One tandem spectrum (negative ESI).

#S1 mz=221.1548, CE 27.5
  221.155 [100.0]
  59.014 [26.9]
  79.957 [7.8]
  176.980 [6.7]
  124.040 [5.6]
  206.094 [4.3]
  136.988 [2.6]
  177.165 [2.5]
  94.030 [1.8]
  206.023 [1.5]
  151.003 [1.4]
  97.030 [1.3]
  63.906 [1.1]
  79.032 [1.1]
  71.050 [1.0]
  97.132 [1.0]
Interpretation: Composition C14H21O2-; not identified further.
Assigned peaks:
m/z 59.014 C2H3O2-
m/z 97.030 C5H5O2-
m/z 177.165 C13H21- (CO2 lost)
m/z 221.155 C14H21O2- precursor

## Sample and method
Species named by the depositors: Coptis chinensis
Mass spectrometer: Q Exactive
Title: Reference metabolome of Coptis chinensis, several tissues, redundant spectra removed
